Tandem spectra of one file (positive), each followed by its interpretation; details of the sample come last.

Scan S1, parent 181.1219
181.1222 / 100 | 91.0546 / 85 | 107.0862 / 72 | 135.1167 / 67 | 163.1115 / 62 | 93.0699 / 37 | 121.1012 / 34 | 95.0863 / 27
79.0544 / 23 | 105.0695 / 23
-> Likely formula C11H16O2 ([M+H]+, ion C11H17O2+). (p = 0.97). RT 479 s.
Possible structures for C11H16O2 [M+H]+ (probability): Dihydroactinidiolide, CC1(C)CCCC2(C)OC(=O)C=C12, p=14%; not listed, p=86%
Peaks: 79.0544 = C6H7+; 91.0546 = C7H7+ loss of C4H10O2; 93.0699 = C7H9+ loss of C4H8O2; 95.0863 = C7H11+ loss of C4H6O2; 105.0695 = C8H9+ loss of C3H8O2; 107.0862 = C8H11+ loss of C3H6O2; 121.1012 = C9H13+ loss of C2H4O2; 135.1167 = C10H15+ loss of CH2O2; 163.1115 = C11H15O+ loss of H2O; 181.1222 = C11H17O2+ precursor

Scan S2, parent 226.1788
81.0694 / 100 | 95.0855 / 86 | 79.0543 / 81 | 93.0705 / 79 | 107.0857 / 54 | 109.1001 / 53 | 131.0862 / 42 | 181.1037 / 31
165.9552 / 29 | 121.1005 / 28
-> Composition C13H24NO2+; not identified further. (p = 0.99). RT 658 s.
Peaks: 79.0543 = C6H7+; 81.0694 = C6H9+; 93.0705 = C7H9+; 95.0855 = C7H11+; 107.0857 = C8H11+; 121.1005 = C9H13+; 131.0862 = C10H11+ loss of C3H13NO2

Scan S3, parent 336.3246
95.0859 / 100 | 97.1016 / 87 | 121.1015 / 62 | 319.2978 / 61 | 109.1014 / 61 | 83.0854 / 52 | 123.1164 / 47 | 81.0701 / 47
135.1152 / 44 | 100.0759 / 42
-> Likely formula C22H41NO ([M+H]+, ion C22H42NO+). (p = 0.90). RT 672 s.
Peaks: 81.0701 = C6H9+; 83.0854 = C6H11+; 95.0859 = C7H11+; 97.1016 = C7H13+; 100.0759 = C5H10NO+; 109.1014 = C8H13+; 121.1015 = C9H13+; 123.1164 = C9H15+; 319.2978 = C22H39O+ loss of NH3

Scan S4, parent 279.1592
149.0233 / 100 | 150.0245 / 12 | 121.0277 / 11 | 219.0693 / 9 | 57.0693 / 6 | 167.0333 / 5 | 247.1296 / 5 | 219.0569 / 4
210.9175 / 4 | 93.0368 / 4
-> Likely formula C16H22O4 ([M+H]+, ion C16H23O4+). Class: Benzene and substituted derivatives. (p = 0.95). RT 599 s.
Possible structures for C16H22O4 [M+H]+ (probability): Diisobutyl phthalate, CC(C)COC(=O)c1ccccc1C(=O)OCC(C)C, p=7%; Octyl hydrogen phthalate, CCCCCCCCOC(=O)c1ccccc1C(=O)O, p=5%; Dibutyl phthalate, CCCCOC(=O)c1ccccc1C(=O)OCCCC, p=4%; not listed, p=84%
Peaks: 57.0693 = C4H9+; 121.0277 = C7H5O2+; 149.0233 = C8H5O3+; 167.0333 = C8H7O4+

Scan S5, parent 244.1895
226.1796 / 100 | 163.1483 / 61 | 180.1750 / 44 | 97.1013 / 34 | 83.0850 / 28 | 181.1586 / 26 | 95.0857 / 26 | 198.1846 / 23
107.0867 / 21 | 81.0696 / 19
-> Likely formula C13H25NO3 ([M+H]+, ion C13H26NO3+). Class: Fatty Acyls. (p = 0.95). RT 467 s.
Possible structures for C13H25NO3 [M+H]+ (probability): 13-amino-13-oxotridecanoic acid, NC(=O)CCCCCCCCCCCC(=O)O (in silico), p=21%; not listed, p=79%
Peaks: 81.0696 = C6H9+; 83.0850 = C6H11+; 95.0857 = C7H11+; 97.1013 = C7H13+; 163.1483 = C12H19+ loss of CH7NO3; 180.1750 = C12H22N+ loss of CH2O2 + H2O; 181.1586 = C12H21O+ loss of CH5NO2; 198.1846 = C12H24NO+ loss of CH2O2; 226.1796 = C13H24NO2+ loss of H2O

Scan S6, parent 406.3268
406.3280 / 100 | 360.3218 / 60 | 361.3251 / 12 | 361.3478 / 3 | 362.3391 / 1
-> Likely formula C23H45NO3 ([M+Na]+, ion C23H45NNaO3+). Another ion of the same compound would help confirm this. (p = 0.92). RT 659 s.
Peaks: 360.3218 = C22H43NNaO+ loss of CH2O2; 406.3280 = C23H45NNaO3+ precursor

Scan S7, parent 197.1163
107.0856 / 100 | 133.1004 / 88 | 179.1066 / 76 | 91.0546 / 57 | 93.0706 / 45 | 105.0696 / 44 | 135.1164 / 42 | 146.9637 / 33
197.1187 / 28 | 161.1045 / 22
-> Likely formula C11H16O3 ([M+H]+, ion C11H17O3+). (p = 0.96). RT 375 s.
Possible structures for C11H16O3 [M+H]+ (probability): Loliolide, CC1(C)CC(O)CC2(C)OC(=O)C=C12, p=48%; 2-hydroxy-8-methyl-10-oxatricyclo[5.4.0.04,8]undecan-9-one, CC12C(=O)OCC3C(O)CC1CCC32, p=8%; 8-hydroxy-5,5-dimethyl-4-oxatricyclo[5.2.1.02,6]decan-3-one, CC1(C)OC(=O)C2C3CC(O)C(C3)C21, p=6%; CC(C)(O)C1C2CC3OC(=O)C1C3C2, p=3%; not listed, p=35%
Peaks: 91.0546 = C7H7+; 93.0706 = C7H9+; 105.0696 = C8H9+ loss of C3H8O3; 107.0856 = C8H11+ loss of C3H6O3; 133.1004 = C10H13+ loss of CH2O2 + H2O; 135.1164 = C10H15+ loss of CH2O3; 179.1066 = C11H15O2+ loss of H2O; 197.1187 = C11H17O3+ precursor

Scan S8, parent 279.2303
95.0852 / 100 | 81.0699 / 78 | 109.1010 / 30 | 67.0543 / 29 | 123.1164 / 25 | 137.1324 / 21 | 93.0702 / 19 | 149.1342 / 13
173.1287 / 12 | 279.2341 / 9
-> Composition C18H31O2+; not identified further. Class: Fatty Acyls. (p = 1.00). RT 571 s.
Peaks: 67.0543 = C5H7+; 81.0699 = C6H9+; 93.0702 = C7H9+; 95.0852 = C7H11+; 109.1010 = C8H13+; 123.1164 = C9H15+; 137.1324 = C10H17+; 279.2341 = C18H31O2+ precursor

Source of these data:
Species: Dictyotales
Acquired on: UHPLC-ESI-MS qTof
Preparation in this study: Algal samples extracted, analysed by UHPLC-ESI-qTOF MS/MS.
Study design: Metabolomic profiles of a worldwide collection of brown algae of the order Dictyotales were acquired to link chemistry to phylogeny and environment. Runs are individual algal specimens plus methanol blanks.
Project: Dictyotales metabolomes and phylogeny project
Keywords: Dictyotales, Biogeography, Chemotaxonomy, Phylogeny
Accession: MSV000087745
